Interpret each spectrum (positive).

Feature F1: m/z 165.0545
	65.039,2
	67.055,7 = C5H7+ (loss of C4H2O3)
	81.070,3
	91.055,35 = C7H7+ (loss of C2H2O3)
	95.050,5 = C6H7O+ (loss of C3H2O2)
	95.086,3
	109.101,6
	119.019,3
	119.049,62 = C8H7O+ (loss of CH2O2)
	119.086,3
	123.044,2
	137.096,10
	147.044,100 = C9H7O2+ (loss of H2O)
	148.047,3
	165.055,2 = precursor
-> The ion is C9H9O3+. Confidence 1.00. Collision energy 27.5.

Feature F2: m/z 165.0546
	53.039,2
	56.966,6
	91.055,21 = C7H7+ (loss of C2H2O3)
	95.050,72 = C6H7O+ (loss of C3H2O2)
	101.009,14
	103.055,5 = C8H7+ (loss of CH2O3)
	109.065,4
	119.019,67
	119.049,53 = C8H7O+ (loss of CH2O2)
	120.020,2
	121.065,2
	123.044,100 = C7H7O2+ (loss of C2H2O)
	124.024,2
	124.047,2
	137.029,23
	137.059,3
	142.035,40
	147.044,18 = C9H7O2+ (loss of H2O)
	160.045,15
	165.054,4 = precursor
-> The ion is C9H9O3+. Confidence 1.00. Collision energy 27.5.

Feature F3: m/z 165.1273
	55.055,6 = C4H7+
	67.055,17 = C5H7+ (loss of C6H10O)
	69.034,5 = C4H5O+ (loss of C7H12)
	79.055,11 = C6H7+ (loss of C5H10O)
	81.070,22 = C6H9+ (loss of C5H8O)
	91.055,28 = C7H7+ (loss of C4H10O)
	93.070,15 = C7H9+ (loss of C4H8O)
	95.050,12 = C6H7O+ (loss of C5H10)
	95.086,18 = C7H11+ (loss of C4H6O)
	105.070,18 = C8H9+ (loss of C3H8O)
	107.086,14 = C8H11+ (loss of C3H6O)
	109.065,24 = C7H9O+ (loss of C4H8)
	109.101,17 = C8H13+ (loss of C3H4O)
	119.019,24
	119.049,26
	119.086,29 = C9H11+ (loss of C2H6O)
	121.101,23 = C9H13+ (loss of C2H4O)
	122.072,11 = C8H10O+•
	123.081,15 = C8H11O+ (loss of C3H6)
	123.117,5 = C9H15+ (loss of C2H2O)
	137.030,11
	137.060,8
	137.096,100 = C9H13O+ (loss of C2H4)
	142.035,16
	147.044,54
	147.117,10 = C11H15+ (loss of H2O)
	160.045,7
	165.127,40 = precursor
-> The ion is C11H17O+. Confidence 1.00. Collision energy 27.5.

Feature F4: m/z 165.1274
	55.055,5 = C4H7+
	67.055,15 = C5H7+ (loss of C6H10O)
	69.071,5 = C5H9+ (loss of C6H8O)
	79.055,10 = C6H7+ (loss of C5H10O)
	81.070,20 = C6H9+ (loss of C5H8O)
	91.055,21 = C7H7+ (loss of C4H10O)
	93.070,15 = C7H9+ (loss of C4H8O)
	95.050,10 = C6H7O+ (loss of C5H10)
	95.086,15 = C7H11+ (loss of C4H6O)
	105.070,16 = C8H9+ (loss of C3H8O)
	107.086,14 = C8H11+ (loss of C3H6O)
	109.065,25 = C7H9O+ (loss of C4H8)
	109.101,16 = C8H13+ (loss of C3H4O)
	119.019,16
	119.049,16
	119.086,24 = C9H11+ (loss of C2H6O)
	121.101,23 = C9H13+ (loss of C2H4O)
	122.073,13 = C8H10O+•
	123.081,12 = C8H11O+ (loss of C3H6)
	123.117,4 = C9H15+ (loss of C2H2O)
	137.030,7
	137.060,6
	137.096,100 = C9H13O+ (loss of C2H4)
	142.035,9
	147.044,29
	147.117,9 = C11H15+ (loss of H2O)
	150.104,5
	165.127,34 = precursor
-> The ion is C11H17O+. Confidence 1.00. Collision energy 27.5.

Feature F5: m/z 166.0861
	93.070,2 = C7H9+ (loss of C2H3NO2)
	103.054,12 = C8H7+ (loss of CH5NO2)
	107.049,2 = C7H7O+ (loss of C2H5NO)
	120.081,100 = C8H10N+ (loss of CH2O2)
	121.084,3
	131.049,2 = C9H7O+ (loss of H2O + NH3)
-> [M+H]+, C9H11NO2, NC(Cc1ccccc1)C(=O)O, Phenylalanine [level 2] Regioisomers cannot be ruled out by MS2. Collision energy 27.5.

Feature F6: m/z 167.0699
	53.039,5 = C4H5+
	67.019,22 = C4H3O+
	81.034,1
	83.050,2 = C5H7O+ (loss of C4H4O2)
	85.029,5 = C4H5O2+ (loss of C5H6O)
	91.055,12 = C7H7+ (loss of C2H4O3)
	93.070,56 = C7H9+ (loss of C2H2O3)
	94.074,2
	95.013,2
	95.049,6 = C6H7O+ (loss of C3H4O2)
	111.080,4 = C7H11O+ (loss of C2O2)
	121.016,3
	121.065,13 = C8H9O+ (loss of CH2O2)
	124.052,2
	139.027,2
	139.075,19 = C8H11O2+ (loss of CO)
	144.032,3
	149.060,27 = C9H9O2+ (loss of H2O)
	150.063,1
	167.070,100 = precursor
-> The ion is C9H11O3+. Confidence 1.00. Collision energy 27.5.
Chance of each structure for C9H10O3 [M+H]+: CC1=C(C)C(O)=C(C)C(=O)C1=O 7%; 5-(hydroxymethyl)-2,3-dimethylcyclohexa-2,5-diene-1,4-dione, CC1=C(C)C(=O)C(CO)=CC1=O 3%; other 90%

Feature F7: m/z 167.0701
	53.039,1 = C4H5+
	55.055,1
	67.055,1 = C5H7+
	69.071,1 = C5H9+ (loss of C4H2O3)
	78.047,16 = C6H6+•
	79.055,6 = C6H7+ (loss of C3H4O3)
	81.034,1 = C5H5O+ (loss of C4H6O2)
	81.071,2 = C6H9+ (loss of C3H2O3)
	91.055,2 = C7H7+ (loss of C2H4O3)
	93.070,4 = C7H9+ (loss of C2H2O3)
	95.050,3 = C6H7O+ (loss of C3H4O2)
	95.086,1 = C7H11+ (loss of C2O3)
	97.065,1 = C6H9O+ (loss of C3H2O2)
	105.034,1 = C7H5O+ (loss of C2H6O2)
	106.042,6 = C7H6O+•
	107.050,3 = C7H7O+ (loss of C2H4O2)
	107.086,3
	109.029,2 = C6H5O2+ (loss of C3H6O)
	109.065,1 = C7H9O+ (loss of C2H2O2)
	121.065,2 = C8H9O+ (loss of CH2O2)
	121.101,3
	122.036,1
	123.044,29 = C7H7O2+ (loss of C2H4O)
	124.052,9 = C7H8O2+•
	137.060,1 = C8H9O2+ (loss of CH2O)
	151.039,5 = C8H7O3+ (loss of CH4)
	152.047,5 = C8H8O3+•
	167.070,100 = precursor
-> The ion is C9H11O3+. Confidence 1.00. Collision energy 27.5.
Chance of each structure for C9H12O4 [M+H-H2O]+: COc1cc(CO)cc(OC)c1O 29%; other 71%

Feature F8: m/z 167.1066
	55.055,30 = C4H7+
	59.050,6 = C3H7O+
	67.055,5 = C5H7+
	69.034,4 = C4H5O+ (loss of C6H10O)
	69.071,18 = C5H9+ (loss of C5H6O2)
	79.055,23 = C6H7+ (loss of C4H8O2)
	81.070,11 = C6H9+ (loss of C4H6O2)
	83.050,5 = C5H7O+ (loss of C5H8O)
	91.055,19 = C7H7+ (loss of C3H8O2)
	93.070,29 = C7H9+ (loss of C3H6O2)
	95.050,5 = C6H7O+ (loss of C4H8O)
	95.086,8 = C7H11+ (loss of C3H4O2)
	97.065,9 = C6H9O+ (loss of C4H6O)
	97.102,20 = C7H13+ (loss of C3H2O2)
	105.070,18 = C8H9+ (loss of C2H6O2)
	107.050,6 = C7H7O+ (loss of C3H8O)
	107.086,59 = C8H11+ (loss of C2H4O2)
	109.065,18 = C7H9O+ (loss of C3H6O)
	109.076,7
	111.044,4 = C6H7O2+ (loss of C4H8)
	111.092,4
	121.065,35 = C8H9O+ (loss of C2H6O)
	121.101,74 = C9H13+ (loss of CH2O2)
	123.081,6 = C8H11O+ (loss of C2H4O)
	125.096,100 = C8H13O+ (loss of C2H2O)
	149.096,42 = C10H13O+ (loss of H2O)
	150.102,8
	167.107,84 = precursor
-> The ion is C10H15O2+. Confidence 1.00. Collision energy 27.5.

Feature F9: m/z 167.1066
	55.019,3 = C3H3O+
	55.055,10 = C4H7+
	67.055,6 = C5H7+
	69.034,14 = C4H5O+ (loss of C6H10O)
	69.071,3 = C5H9+ (loss of C5H6O2)
	79.055,69 = C6H7+ (loss of C4H8O2)
	81.070,13 = C6H9+ (loss of C4H6O2)
	83.050,19 = C5H7O+ (loss of C5H8O)
	91.055,14 = C7H7+ (loss of C3H8O2)
	93.070,34 = C7H9+ (loss of C3H6O2)
	95.049,3 = C6H7O+ (loss of C4H8O)
	95.086,3 = C7H11+ (loss of C3H4O2)
	97.102,3
	99.081,3
	105.070,14 = C8H9+ (loss of C2H6O2)
	107.050,4 = C7H7O+ (loss of C3H8O)
	107.086,100 = C8H11+ (loss of C2H4O2)
	108.089,3
	109.065,10 = C7H9O+ (loss of C3H6O)
	121.101,25 = C9H13+ (loss of CH2O2)
	123.081,2 = C8H11O+ (loss of C2H4O)
	125.060,3 = C7H9O2+ (loss of C3H6)
	125.096,14 = C8H13O+ (loss of C2H2O)
	131.086,5 = C10H11+ (loss of 2 H2O)
	149.096,15 = C10H13O+ (loss of H2O)
	167.107,16 = precursor
-> Level 3: related to the [M+H-H2O]+ ion of Dihydrojasmonic Acid, CCCCCC1C(=O)CCC1CC(=O)O, with -C2H4 (-28.0313 Da). That gives C10H15O2+. The link is tentative. Collision energy 27.5.

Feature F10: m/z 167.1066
	55.055,34 = C4H7+
	59.050,5 = C3H7O+
	67.055,4
	69.034,4 = C4H5O+ (loss of C6H10O)
	69.071,13 = C5H9+ (loss of C5H6O2)
	79.055,20 = C6H7+ (loss of C4H8O2)
	81.071,10 = C6H9+ (loss of C4H6O2)
	83.050,9 = C5H7O+ (loss of C5H8O)
	91.055,15 = C7H7+ (loss of C3H8O2)
	93.070,16 = C7H9+ (loss of C3H6O2)
	95.049,4 = C6H7O+ (loss of C4H8O)
	95.086,5 = C7H11+ (loss of C3H4O2)
	97.065,6 = C6H9O+ (loss of C4H6O)
	97.102,21 = C7H13+ (loss of C3H2O2)
	105.070,15 = C8H9+ (loss of C2H6O2)
	107.049,8 = C7H7O+ (loss of C3H8O)
	107.086,54 = C8H11+ (loss of C2H4O2)
	109.065,19 = C7H9O+ (loss of C3H6O)
	109.076,6
	111.081,4
	121.065,29 = C8H9O+ (loss of C2H6O)
	121.101,52 = C9H13+ (loss of CH2O2)
	123.081,4 = C8H11O+ (loss of C2H4O)
	125.096,100 = C8H13O+ (loss of C2H2O)
	139.112,5 = C9H15O+ (loss of CO)
	149.096,41 = C10H13O+ (loss of H2O)
	150.102,7
	167.107,74 = precursor
-> The ion is C10H15O2+. Confidence 1.00. Collision energy 27.5.

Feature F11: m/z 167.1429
	55.055,78 = C4H7+
	67.055,25 = C5H7+
	69.034,27 = C4H5O+ (loss of C7H14)
	69.071,17 = C5H9+ (loss of C6H10O)
	79.055,39 = C6H7+ (loss of C5H12O)
	81.070,28 = C6H9+ (loss of C5H10O)
	83.050,100 = C5H7O+ (loss of C6H12)
	83.086,29 = C6H11+ (loss of C5H8O)
	91.055,19 = C7H7+ (loss of C4H12O)
	93.070,43 = C7H9+ (loss of C4H10O)
	95.086,20 = C7H11+ (loss of C4H8O)
	97.065,18 = C6H9O+ (loss of C5H10)
	105.070,15 = C8H9+ (loss of C3H10O)
	107.086,48 = C8H11+ (loss of C3H8O)
	109.076,20
	109.101,17 = C8H13+ (loss of C3H6O)
	111.044,16
	111.081,24 = C7H11O+ (loss of C4H8)
	121.029,50
	121.065,16
	121.101,49 = C9H13+ (loss of C2H6O)
	123.044,16
	125.096,20 = C8H13O+ (loss of C3H6)
	139.039,17
	149.060,14
	149.096,14
	150.102,21
	167.143,25 = precursor
-> Likely formula C11H18O ([M+H]+, ion C11H19O+). Confidence 0.94. Collision energy 27.5.

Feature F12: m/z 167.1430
	55.055,88 = C4H7+
	59.050,12 = C3H7O+
	67.055,21 = C5H7+
	69.034,26 = C4H5O+ (loss of C7H14)
	69.071,16 = C5H9+ (loss of C6H10O)
	79.055,19 = C6H7+ (loss of C5H12O)
	81.071,20 = C6H9+ (loss of C5H10O)
	83.050,100 = C5H7O+ (loss of C6H12)
	83.086,35 = C6H11+ (loss of C5H8O)
	85.065,11 = C5H9O+ (loss of C6H10)
	91.055,11 = C7H7+ (loss of C4H12O)
	93.070,34 = C7H9+ (loss of C4H10O)
	95.086,12 = C7H11+ (loss of C4H8O)
	97.065,8 = C6H9O+ (loss of C5H10)
	97.102,12 = C7H13+ (loss of C4H6O)
	105.070,9 = C8H9+ (loss of C3H10O)
	107.086,23 = C8H11+ (loss of C3H8O)
	109.076,10
	109.101,18 = C8H13+ (loss of C3H6O)
	111.081,32 = C7H11O+ (loss of C4H8)
	112.089,8
	121.065,10
	121.101,35 = C9H13+ (loss of C2H6O)
	123.044,13
	123.117,10 = C9H15+ (loss of C2H4O)
	125.096,19 = C8H13O+ (loss of C3H6)
	149.096,7
	167.143,34 = precursor
-> Likely formula C11H18O ([M+H]+, ion C11H19O+). Confidence 0.98. Collision energy 27.5.

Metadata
Study organism: Kadsura longipedunculata
Acquired on: Q Exactive
Title: Reference metabolome of Kadsura longipedunculata, several tissues, redundant spectra removed
